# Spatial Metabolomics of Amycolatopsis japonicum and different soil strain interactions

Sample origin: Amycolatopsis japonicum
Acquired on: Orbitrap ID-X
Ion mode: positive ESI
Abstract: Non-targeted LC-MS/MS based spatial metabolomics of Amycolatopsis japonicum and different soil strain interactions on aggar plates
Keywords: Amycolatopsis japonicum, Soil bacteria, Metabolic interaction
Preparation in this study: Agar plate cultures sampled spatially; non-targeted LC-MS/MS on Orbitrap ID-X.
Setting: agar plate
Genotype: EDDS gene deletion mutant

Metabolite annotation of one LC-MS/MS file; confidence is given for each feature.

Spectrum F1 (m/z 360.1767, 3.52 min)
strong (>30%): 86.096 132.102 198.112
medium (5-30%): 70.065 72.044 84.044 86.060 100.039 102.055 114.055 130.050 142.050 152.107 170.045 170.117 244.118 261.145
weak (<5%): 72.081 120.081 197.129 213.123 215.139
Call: C15H26N3O7+; most likely C15H25N3O7 as [M+H]+. No structure assigned. Class: Carboxylic acids and derivatives. (p = 0.97).
Annotated peaks: 70.065 = C4H8N+; 72.044 = C3H6NO+; 84.044 = C4H6NO+; 86.060 = C4H8NO+; 86.096 = C5H12N+; 100.039 = C4H6NO2+; 102.055 = C4H8NO2+; 114.055 = C5H8NO2+; 130.050 = C5H8NO3+; 132.102 = C6H14NO2+; 142.050 = C6H8NO3+; 152.107 = C9H14NO+; 170.045 = C7H8NO4+ loss of C8H18N2O3; 170.117 = C9H16NO2+ loss of C6H10N2O5; 198.112 = C10H16NO3+ loss of C5H10N2O4; 244.118 = C11H18NO5+ loss of C4H8N2O2; 261.145 = C11H21N2O5+ loss of C4H5NO2
Possible structures for C15H25N3O7 [M+H]+ (probability): CC(=O)NCC(=O)NC(CCC(=O)NC(CC(C)C)C(=O)O)C(=O)O (in silico), p=0.12; other, p=0.88

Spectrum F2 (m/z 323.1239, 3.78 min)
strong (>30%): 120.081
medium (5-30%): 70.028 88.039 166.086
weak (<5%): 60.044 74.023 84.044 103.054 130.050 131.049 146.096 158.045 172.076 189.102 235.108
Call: C15H19N2O6+; most likely C15H18N2O6 as [M+H]+. No structure assigned. Class: Carboxylic acids and derivatives. (p = 0.98).
Annotated peaks: 70.028 = C3H4NO+; 88.039 = C3H6NO2+; 120.081 = C8H10N+; 166.086 = C9H12NO2+ loss of C6H7NO4
Possible structures for C15H18N2O6 [M+H]+ (probability): CC(=O)NC(CC(=O)O)C(=O)NC(Cc1ccccc1)C(=O)O (in silico), p=0.21; other, p=0.79

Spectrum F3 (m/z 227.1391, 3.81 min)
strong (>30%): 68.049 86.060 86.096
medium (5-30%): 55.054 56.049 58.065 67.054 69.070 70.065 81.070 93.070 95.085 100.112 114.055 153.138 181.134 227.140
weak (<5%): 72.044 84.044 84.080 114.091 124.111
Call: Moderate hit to cyclo(L-Leu-L-4-Hyp), CC(C)CC1NC(=O)C2CC(O)CN2C1=O; C11H18N2O3 as [M+H]+. The formula is firmer than the structure.
Annotated peaks: 58.065 = C3H8N+ loss of C8H11NO3; 67.054 = C5H7+ loss of C6H12N2O3; 68.049 = C4H6N+ loss of C7H13NO3; 69.070 = C5H9+ loss of C6H10N2O3; 70.065 = C4H8N+ loss of C7H11NO3; 72.044 = C3H6NO+ loss of C8H13NO2; 81.070 = C6H9+ loss of C5H10N2O3; 86.060 = C4H8NO+ loss of C7H11NO2; 86.096 = C5H12N+ loss of C6H7NO3; 93.070 = C7H9+ loss of C4H10N2O3; 114.055 = C5H8NO2+ loss of C6H11NO; 114.091 = C6H12NO+ loss of C5H7NO2; 124.111 = C8H14N+ loss of C3H5NO3; 153.138 = C9H17N2+ loss of C2H2O3; 181.134 = C10H17N2O+ loss of CH2O2; 227.140 = C11H19N2O3+ precursor

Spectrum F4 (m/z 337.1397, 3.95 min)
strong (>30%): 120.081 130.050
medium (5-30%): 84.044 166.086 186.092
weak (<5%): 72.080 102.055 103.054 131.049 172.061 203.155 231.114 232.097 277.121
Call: C16H21N2O6+; most likely C16H20N2O6 as [M+H]+. No structure assigned. Class: Carboxylic acids and derivatives. (p = 1.00).
Annotated peaks: 84.044 = C4H6NO+; 120.081 = C8H10N+; 130.050 = C5H8NO3+; 166.086 = C9H12NO2+ loss of C7H9NO4; 186.092 = C12H12NO+ loss of C4H9NO5; 203.155 = C13H19N2+ loss of C3H2O6
Possible structures for C16H20N2O6 [M+H]+ (probability): CC(=O)NC(CCC(=O)NC(Cc1ccccc1)C(=O)O)C(=O)O (in silico), p=0.19; other, p=0.81

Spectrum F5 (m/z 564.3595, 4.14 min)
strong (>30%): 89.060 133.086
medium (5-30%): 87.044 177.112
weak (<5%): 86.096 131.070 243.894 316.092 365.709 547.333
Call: [M+NH4]+ of C24H50O13. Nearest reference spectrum dodecaethylene glycol, OCCOCCOCCOCCOCCOCCOCCOCCOCCOCCOCCOCCO; the fit is partial, so an isomer is as likely.
Annotated peaks: 87.044 = C4H7O2+; 89.060 = C4H9O2+; 131.070 = C6H11O3+; 133.086 = C6H13O3+; 177.112 = C8H17O4+; 547.333 = C24H51O13+ loss of NH3

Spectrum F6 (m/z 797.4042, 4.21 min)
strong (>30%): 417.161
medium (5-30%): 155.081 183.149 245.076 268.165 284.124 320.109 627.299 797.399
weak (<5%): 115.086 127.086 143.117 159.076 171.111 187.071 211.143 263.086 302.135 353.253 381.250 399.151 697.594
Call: No confident match or formula.

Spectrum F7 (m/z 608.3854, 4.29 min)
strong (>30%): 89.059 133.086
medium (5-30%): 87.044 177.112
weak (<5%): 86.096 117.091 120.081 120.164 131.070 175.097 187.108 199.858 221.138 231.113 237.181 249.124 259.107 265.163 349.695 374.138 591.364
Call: Formula C26H54O14, ion [M+NH4]+. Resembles HO-PEG13-OH (OCCOCCOCCOCCOCCOCCOCCOCCOCCOCCOCCOCCOCCO) but not peak for peak; possibly an isomer.
Annotated peaks: 87.044 = C4H7O2+; 89.059 = C4H9O2+; 117.091 = C6H13O2+; 133.086 = C6H13O3+; 177.112 = C8H17O4+; 221.138 = C10H21O5+; 265.163 = C12H25O6+

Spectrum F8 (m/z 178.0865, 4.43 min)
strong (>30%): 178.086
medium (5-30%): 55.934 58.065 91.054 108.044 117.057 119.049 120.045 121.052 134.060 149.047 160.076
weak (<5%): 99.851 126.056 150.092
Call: Ion formula C10H12NO2+; adduct and structure open. (p = 0.99).
Annotated peaks: 58.065 = C3H8N+ loss of C7H4O2; 91.054 = C7H7+ loss of C3H5NO2; 108.044 = C6H6NO+ loss of C4H6O; 117.057 = C8H7N+•; 119.049 = C8H7O+ loss of C2H5NO; 120.045 = C7H6NO+ loss of C3H6O; 121.052 = C7H7NO+•; 134.060 = C8H8NO+ loss of C2H4O; 149.047 = C8H7NO2+•; 150.092 = C9H12NO+ loss of CO; 160.076 = C10H10NO+ loss of H2O; 178.086 = C10H12NO2+ precursor

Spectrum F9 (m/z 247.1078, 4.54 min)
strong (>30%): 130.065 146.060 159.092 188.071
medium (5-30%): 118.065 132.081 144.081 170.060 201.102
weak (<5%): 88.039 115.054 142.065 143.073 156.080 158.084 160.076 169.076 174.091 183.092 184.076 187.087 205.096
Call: [M+H]+, C13H14N2O3, CC(=O)NC(Cc1c[nH]c2ccccc12)C(=O)O, N-Acetyltryptophan [level 2] A positional isomer or stereoisomer could give the same spectrum.
Annotated peaks: 88.039 = C3H6NO2+ loss of C10H9NO; 118.065 = C8H8N+ from *c1c[nH]c2ccccc12; 130.065 = C9H8N+ indolylmethyl (quinolinium); 132.081 = C9H10N+ from *Cc1c[nH]c2ccccc12; 142.065 = C10H8N+ loss of C3H7NO3; 144.081 = C10H10N+ loss of C3H5NO3; 146.060 = C9H8NO+ loss of C4H7NO2; 156.080 = C11H10N+ loss of C2H5NO3; 159.092 = C10H11N2+ tryptophan immonium; 160.076 = C10H10NO+ loss of C3H5NO2; 169.076 = C11H9N2+ loss of C2H6O3; 170.060 = C11H8NO+ loss of C2H7NO2; 183.092 = C12H11N2+ loss of CH2O2 + H2O; 184.076 = C12H10NO+ loss of CH5NO2; 187.087 = C11H11N2O+ loss of C2H4O2; 188.071 = C11H10NO2+ from *C(Cc1c[nH]c2ccccc12)C(=O)O; 201.102 = C12H13N2O+ loss of CH2O2

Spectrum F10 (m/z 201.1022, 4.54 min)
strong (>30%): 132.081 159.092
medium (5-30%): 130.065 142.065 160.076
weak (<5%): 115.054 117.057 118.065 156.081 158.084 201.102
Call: Ion formula C12H13N2O+; adduct and structure open. (p = 0.99).
Annotated peaks: 130.065 = C9H8N+ loss of C3H5NO; 132.081 = C9H10N+ loss of C3H3NO; 142.065 = C10H8N+ loss of C2H5NO; 159.092 = C10H11N2+ loss of C2H2O; 160.076 = C10H10NO+ loss of C2H3N; 201.102 = C12H13N2O+ precursor

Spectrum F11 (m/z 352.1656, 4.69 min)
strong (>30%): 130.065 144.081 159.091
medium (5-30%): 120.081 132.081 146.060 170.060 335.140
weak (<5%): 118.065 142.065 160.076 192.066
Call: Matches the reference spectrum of Trp-Phe. Formula C20H21N3O3, ion [M+H]+, structure NC(Cc1c[nH]c2ccccc12)C(=O)NC(Cc1ccccc1)C(=O)O.
Annotated peaks: 118.065 = C8H8N+ from *c1c[nH]c2ccccc12; 120.081 = C8H10N+ phenylalanine immonium; 130.065 = C9H8N+ indolylmethyl (quinolinium); 132.081 = C9H10N+ from *Cc1c[nH]c2ccccc12; 142.065 = C10H8N+; 144.081 = C10H10N+; 146.060 = C9H8NO+; 159.091 = C10H11N2+ tryptophan immonium; 160.076 = C10H10NO+ loss of C10H12N2O2; 170.060 = C11H8NO+ loss of C9H14N2O2; 192.066 = C10H10NO3+ from *C(=O)NC(Cc1ccccc1)C(=O)O

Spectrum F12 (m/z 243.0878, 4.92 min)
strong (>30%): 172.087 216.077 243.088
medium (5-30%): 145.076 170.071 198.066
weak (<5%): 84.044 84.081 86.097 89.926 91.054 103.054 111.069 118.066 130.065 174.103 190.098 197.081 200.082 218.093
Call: Putatively lumichrome (C12H10N4O2, [M+H]+): Cc1cc2nc3nc(O)nc(O)c3nc2cc1C.
Annotated peaks: 103.054 = C8H7+ loss of C4H4N4O2; 118.066 = C8H8N+ loss of C4H3N3O2; 130.065 = C9H8N+ loss of C3H3N3O2; 145.076 = C9H9N2+ loss of C3H2N2O2; 170.071 = C10H8N3+ loss of C2H3NO2; 172.087 = C10H10N3+ loss of C2HNO2; 198.066 = C11H8N3O+ loss of CH3NO; 200.082 = C11H10N3O+ loss of HNCO; 216.077 = C11H10N3O2+ loss of HCN; 243.088 = C12H11N4O2+ precursor

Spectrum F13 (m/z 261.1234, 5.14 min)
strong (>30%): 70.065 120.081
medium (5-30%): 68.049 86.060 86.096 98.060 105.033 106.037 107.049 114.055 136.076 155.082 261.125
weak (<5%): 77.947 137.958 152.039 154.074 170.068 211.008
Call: C14H17N2O3+; most likely C14H16N2O3 as [M+H]+. No structure assigned. Class: Carboxylic acids and derivatives. (p = 0.93).
Annotated peaks: 68.049 = C4H6N+ loss of C10H11NO3; 70.065 = C4H8N+ loss of C10H9NO3; 86.060 = C4H8NO+ loss of C10H9NO2; 86.096 = C5H12N+ loss of C9H5NO3; 98.060 = C5H8NO+ loss of C9H9NO2; 105.033 = C7H5O+ loss of C7H12N2O2; 107.049 = C7H7O+ loss of C7H10N2O2; 114.055 = C5H8NO2+ loss of C9H9NO; 120.081 = C8H10N+ loss of C6H7NO3; 136.076 = C8H10NO+ loss of C6H7NO2; 155.082 = C7H11N2O2+ loss of C7H6O; 261.125 = C14H17N2O3+ precursor
Possible structures for C14H16N2O3 [M+H]+ (probability): cyclo(Phe-4-Hyp), O=C1C(Cc2ccccc2)N=C(O)C2CC(O)CN12, p=0.30; cyclo(tyrosyl-prolyl), O=C1NC(Cc2ccc(O)cc2)C(=O)N2CCCC12, p=0.27; cyclo(-L-Phe-D-6-Hyp), O=C1C(Cc2ccccc2)N=C(O)C2(O)CCCN12, p=0.09; O=C1NC(Cc2ccccc2)C(=O)N2CCC(O)C12, p=0.03; other, p=0.31

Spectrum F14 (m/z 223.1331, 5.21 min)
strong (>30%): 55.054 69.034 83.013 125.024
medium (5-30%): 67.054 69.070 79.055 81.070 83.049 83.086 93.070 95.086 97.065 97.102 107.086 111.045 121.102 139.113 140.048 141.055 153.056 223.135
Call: Ion formula C13H19O3+; adduct and structure open. (p = 1.00).
Annotated peaks: 55.054 = C4H7+ loss of C9H12O3; 67.054 = C5H7+ loss of C8H12O3; 69.034 = C4H5O+ loss of C9H14O2; 69.070 = C5H9+ loss of C8H10O3; 79.055 = C6H7+ loss of C7H12O3; 81.070 = C6H9+ loss of C7H10O3; 83.013 = C4H3O2+ loss of C9H16O; 83.049 = C5H7O+ loss of C8H12O2; 83.086 = C6H11+ loss of C7H8O3; 93.070 = C7H9+ loss of C6H10O3; 95.086 = C7H11+ loss of C6H8O3; 97.065 = C6H9O+ loss of C7H10O2; 97.102 = C7H13+ loss of C6H6O3; 107.086 = C8H11+ loss of C5H8O3; 111.045 = C6H7O2+ loss of C7H12O; 121.102 = C9H13+ loss of C4H6O3; 125.024 = C6H5O3+ loss of C7H14; 141.055 = C7H9O3+ loss of C6H10; 223.135 = C13H19O3+ precursor

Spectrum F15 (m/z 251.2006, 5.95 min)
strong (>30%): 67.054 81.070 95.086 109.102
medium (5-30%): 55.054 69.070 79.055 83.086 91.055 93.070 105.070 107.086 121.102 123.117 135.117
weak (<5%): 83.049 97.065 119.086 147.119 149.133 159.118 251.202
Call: Ion formula C16H27O2+; adduct and structure open. Class: Fatty Acyls. (p = 1.00).
Annotated peaks: 55.054 = C4H7+ loss of C12H20O2; 67.054 = C5H7+ loss of C11H20O2; 69.070 = C5H9+ loss of C11H18O2; 79.055 = C6H7+ loss of C10H20O2; 81.070 = C6H9+ loss of C10H18O2; 83.086 = C6H11+ loss of C10H16O2; 91.055 = C7H7+ loss of C9H20O2; 93.070 = C7H9+ loss of C9H18O2; 95.086 = C7H11+ loss of C9H16O2; 97.065 = C6H9O+ loss of C10H18O; 105.070 = C8H9+ loss of C8H18O2; 107.086 = C8H11+ loss of C8H16O2; 109.102 = C8H13+ loss of C8H14O2; 121.102 = C9H13+ loss of C7H14O2; 123.117 = C9H15+ loss of C7H12O2; 135.117 = C10H15+ loss of C6H12O2; 251.202 = C16H27O2+ precursor

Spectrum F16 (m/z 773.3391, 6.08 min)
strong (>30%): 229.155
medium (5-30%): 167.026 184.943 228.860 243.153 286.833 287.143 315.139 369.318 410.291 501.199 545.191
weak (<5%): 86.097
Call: No confident match or formula.

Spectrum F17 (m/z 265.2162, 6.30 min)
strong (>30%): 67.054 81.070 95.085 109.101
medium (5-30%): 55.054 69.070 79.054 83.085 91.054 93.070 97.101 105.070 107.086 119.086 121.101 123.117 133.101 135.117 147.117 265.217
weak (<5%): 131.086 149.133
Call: Ion formula C17H29O2+; adduct and structure open. Class: Fatty Acyls. (p = 1.00).
Annotated peaks: 55.054 = C4H7+; 67.054 = C5H7+ loss of C12H22O2; 69.070 = C5H9+ loss of C12H20O2; 79.054 = C6H7+ loss of C11H22O2; 81.070 = C6H9+ loss of C11H20O2; 83.085 = C6H11+ loss of C11H18O2; 91.054 = C7H7+ loss of C10H22O2; 93.070 = C7H9+ loss of C10H20O2; 95.085 = C7H11+ loss of C10H18O2; 97.101 = C7H13+ loss of C10H16O2; 105.070 = C8H9+ loss of C9H20O2; 107.086 = C8H11+ loss of C9H18O2; 109.101 = C8H13+ loss of C9H16O2; 119.086 = C9H11+ loss of C8H18O2; 121.101 = C9H13+ loss of C8H16O2; 123.117 = C9H15+ loss of C8H14O2; 131.086 = C10H11+ loss of C7H18O2; 133.101 = C10H13+ loss of C7H16O2; 135.117 = C10H15+ loss of C7H14O2; 147.117 = C11H15+ loss of C6H14O2; 149.133 = C11H17+ loss of C6H12O2; 265.217 = C17H29O2+ precursor

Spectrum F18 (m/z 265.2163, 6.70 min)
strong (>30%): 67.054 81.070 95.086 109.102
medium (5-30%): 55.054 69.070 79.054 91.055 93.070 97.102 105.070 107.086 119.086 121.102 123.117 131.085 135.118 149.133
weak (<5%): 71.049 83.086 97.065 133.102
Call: Ion formula C17H29O2+; adduct and structure open. Class: Fatty Acyls. (p = 1.00).
Annotated peaks: 55.054 = C4H7+; 67.054 = C5H7+ loss of C12H22O2; 69.070 = C5H9+ loss of C12H20O2; 79.054 = C6H7+ loss of C11H22O2; 81.070 = C6H9+ loss of C11H20O2; 83.086 = C6H11+ loss of C11H18O2; 91.055 = C7H7+ loss of C10H22O2; 93.070 = C7H9+ loss of C10H20O2; 95.086 = C7H11+ loss of C10H18O2; 97.065 = C6H9O+ loss of C11H20O; 97.102 = C7H13+ loss of C10H16O2; 105.070 = C8H9+ loss of C9H20O2; 107.086 = C8H11+ loss of C9H18O2; 109.102 = C8H13+ loss of C9H16O2; 119.086 = C9H11+ loss of C8H18O2; 121.102 = C9H13+ loss of C8H16O2; 123.117 = C9H15+ loss of C8H14O2; 131.085 = C10H11+ loss of C7H18O2; 135.118 = C10H15+ loss of C7H14O2; 149.133 = C11H17+ loss of C6H12O2

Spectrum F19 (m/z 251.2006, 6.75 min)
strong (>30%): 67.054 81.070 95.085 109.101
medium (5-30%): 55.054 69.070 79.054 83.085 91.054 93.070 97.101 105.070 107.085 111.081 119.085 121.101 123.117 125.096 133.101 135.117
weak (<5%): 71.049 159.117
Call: Ion formula C16H27O2+; adduct and structure open. Class: Fatty Acyls. (p = 1.00).
Annotated peaks: 55.054 = C4H7+ loss of C12H20O2; 67.054 = C5H7+ loss of C11H20O2; 69.070 = C5H9+ loss of C11H18O2; 71.049 = C4H7O+ loss of C12H20O; 79.054 = C6H7+ loss of C10H20O2; 81.070 = C6H9+ loss of C10H18O2; 83.085 = C6H11+ loss of C10H16O2; 91.054 = C7H7+ loss of C9H20O2; 93.070 = C7H9+ loss of C9H18O2; 95.085 = C7H11+ loss of C9H16O2; 97.101 = C7H13+ loss of C9H14O2; 105.070 = C8H9+ loss of C8H18O2; 107.085 = C8H11+ loss of C8H16O2; 109.101 = C8H13+ loss of C8H14O2; 111.081 = C7H11O+ loss of C9H16O; 119.085 = C9H11+ loss of C7H16O2; 121.101 = C9H13+ loss of C7H14O2; 123.117 = C9H15+ loss of C7H12O2; 125.096 = C8H13O+ loss of C8H14O; 133.101 = C10H13+ loss of C6H14O2; 135.117 = C10H15+ loss of C6H12O2

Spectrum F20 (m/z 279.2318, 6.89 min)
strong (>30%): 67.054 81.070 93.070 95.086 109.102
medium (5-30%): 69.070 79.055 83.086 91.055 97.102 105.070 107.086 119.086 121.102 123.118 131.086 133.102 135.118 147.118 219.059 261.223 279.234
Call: Ion formula C18H31O2+; adduct and structure open. Class: Fatty Acyls. (p = 1.00).
Annotated peaks: 67.054 = C5H7+; 69.070 = C5H9+; 79.055 = C6H7+; 81.070 = C6H9+ loss of C12H22O2; 83.086 = C6H11+ loss of C12H20O2; 91.055 = C7H7+ loss of C11H24O2; 93.070 = C7H9+ loss of C11H22O2; 95.086 = C7H11+ loss of C11H20O2; 97.102 = C7H13+ loss of C11H18O2; 105.070 = C8H9+ loss of C10H22O2; 107.086 = C8H11+ loss of C10H20O2; 109.102 = C8H13+ loss of C10H18O2; 119.086 = C9H11+ loss of C9H20O2; 121.102 = C9H13+ loss of C9H18O2; 123.118 = C9H15+ loss of C9H16O2; 131.086 = C10H11+ loss of C8H20O2; 133.102 = C10H13+ loss of C8H18O2; 279.234 = C18H31O2+ precursor

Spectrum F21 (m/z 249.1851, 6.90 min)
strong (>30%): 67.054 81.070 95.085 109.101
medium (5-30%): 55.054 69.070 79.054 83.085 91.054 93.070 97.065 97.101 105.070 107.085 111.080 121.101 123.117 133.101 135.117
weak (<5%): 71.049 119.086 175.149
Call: Ion formula C16H25O2+; adduct and structure open. (p = 1.00).
Annotated peaks: 55.054 = C4H7+ loss of C12H18O2; 67.054 = C5H7+ loss of C11H18O2; 69.070 = C5H9+ loss of C11H16O2; 71.049 = C4H7O+ loss of C12H18O; 79.054 = C6H7+ loss of C10H18O2; 81.070 = C6H9+ loss of C10H16O2; 83.085 = C6H11+ loss of C10H14O2; 91.054 = C7H7+ loss of C9H18O2; 93.070 = C7H9+ loss of C9H16O2; 95.085 = C7H11+ loss of C9H14O2; 97.065 = C6H9O+ loss of C10H16O; 97.101 = C7H13+ loss of C9H12O2; 105.070 = C8H9+ loss of C8H16O2; 107.085 = C8H11+ loss of C8H14O2; 109.101 = C8H13+ loss of C8H12O2; 111.080 = C7H11O+ loss of C9H14O; 119.086 = C9H11+ loss of C7H14O2; 121.101 = C9H13+ loss of C7H12O2; 123.117 = C9H15+ loss of C7H10O2; 133.101 = C10H13+ loss of C6H12O2; 135.117 = C10H15+ loss of C6H10O2; 175.149 = C13H19+ loss of C3H6O2

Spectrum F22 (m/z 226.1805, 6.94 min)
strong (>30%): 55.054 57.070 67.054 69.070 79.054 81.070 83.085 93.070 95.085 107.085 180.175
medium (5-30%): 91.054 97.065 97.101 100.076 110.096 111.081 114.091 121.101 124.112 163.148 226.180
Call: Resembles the [M+H-H2O]+ spectrum of FA 13:1;O2 (m/z 227.1642); the precursor differs by +HN -O. Ion formula C13H24NO2+. Most simply O replaced by NH (such as acid to amide), position undetermined. The formula is firmer than the structure.
Annotated peaks: 55.054 = C4H7+ loss of C9H17NO2; 57.070 = C4H9+ loss of C9H15NO2; 67.054 = C5H7+ loss of C8H17NO2; 69.070 = C5H9+ loss of C8H15NO2; 79.054 = C6H7+ loss of C7H17NO2; 81.070 = C6H9+ loss of C7H15NO2; 83.085 = C6H11+ loss of C7H13NO2; 93.070 = C7H9+ loss of C6H15NO2; 95.085 = C7H11+ loss of C6H13NO2; 97.065 = C6H9O+ loss of C7H15NO; 97.101 = C7H13+ loss of C6H11NO2; 100.076 = C5H10NO+ loss of C8H14O; 107.085 = C8H11+ loss of C5H13NO2; 110.096 = C7H12N+ loss of C6H12O2; 111.081 = C7H11O+ loss of C6H13NO; 114.091 = C6H12NO+ loss of C7H12O; 121.101 = C9H13+ loss of C4H11NO2; 124.112 = C8H14N+ loss of C5H10O2; 163.148 = C12H19+ loss of CH5NO2; 180.175 = C12H22N+ loss of CH2O2; 226.180 = C13H24NO2+ precursor

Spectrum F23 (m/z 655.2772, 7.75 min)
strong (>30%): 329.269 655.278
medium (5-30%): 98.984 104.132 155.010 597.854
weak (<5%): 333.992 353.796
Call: No annotation.

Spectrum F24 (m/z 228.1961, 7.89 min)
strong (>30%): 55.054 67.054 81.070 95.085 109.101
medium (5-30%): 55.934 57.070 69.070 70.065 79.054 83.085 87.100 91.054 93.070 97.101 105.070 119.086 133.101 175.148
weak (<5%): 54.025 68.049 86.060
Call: Ion formula C13H26NO2+; adduct and structure open. (p = 1.00).
Annotated peaks: 55.054 = C4H7+ loss of C9H19NO2; 57.070 = C4H9+ loss of C9H17NO2; 67.054 = C5H7+ loss of C8H19NO2; 68.049 = C4H6N+ loss of C9H20O2; 69.070 = C5H9+ loss of C8H17NO2; 70.065 = C4H8N+ loss of C9H18O2; 79.054 = C6H7+ loss of C7H19NO2; 81.070 = C6H9+ loss of C7H17NO2; 83.085 = C6H11+ loss of C7H15NO2; 86.060 = C4H8NO+ loss of C9H18O; 91.054 = C7H7+ loss of C6H19NO2; 93.070 = C7H9+ loss of C6H17NO2; 95.085 = C7H11+ loss of C6H15NO2; 97.101 = C7H13+ loss of C6H13NO2; 105.070 = C8H9+ loss of C5H17NO2; 109.101 = C8H13+ loss of C5H13NO2; 119.086 = C9H11+ loss of C4H15NO2; 133.101 = C10H13+ loss of C3H13NO2; 175.148 = C13H19+ loss of 2 H2O + NH3

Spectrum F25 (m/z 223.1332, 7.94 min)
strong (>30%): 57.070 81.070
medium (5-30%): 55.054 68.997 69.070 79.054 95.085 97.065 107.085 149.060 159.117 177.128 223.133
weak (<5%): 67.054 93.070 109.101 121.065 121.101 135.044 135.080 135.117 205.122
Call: C13H19O3+; most likely C13H18O3 as [M+H]+. No structure assigned. (p = 0.87).
Annotated peaks: 55.054 = C4H7+ loss of C9H12O3; 57.070 = C4H9+ loss of C9H10O3; 68.997 = C3HO2+ loss of C10H18O; 69.070 = C5H9+ loss of C8H10O3; 79.054 = C6H7+ loss of C7H12O3; 81.070 = C6H9+ loss of C7H10O3; 93.070 = C7H9+ loss of C6H10O3; 95.085 = C7H11+ loss of C6H8O3; 97.065 = C6H9O+ loss of C7H10O2; 107.085 = C8H11+ loss of C5H8O3; 135.044 = C8H7O2+ loss of C5H12O; 135.117 = C10H15+ loss of C3H4O3; 149.060 = C9H9O2+ loss of C4H10O; 159.117 = C12H15+ loss of CH2O2 + H2O; 177.128 = C12H17O+ loss of CH2O2; 223.133 = C13H19O3+ precursor
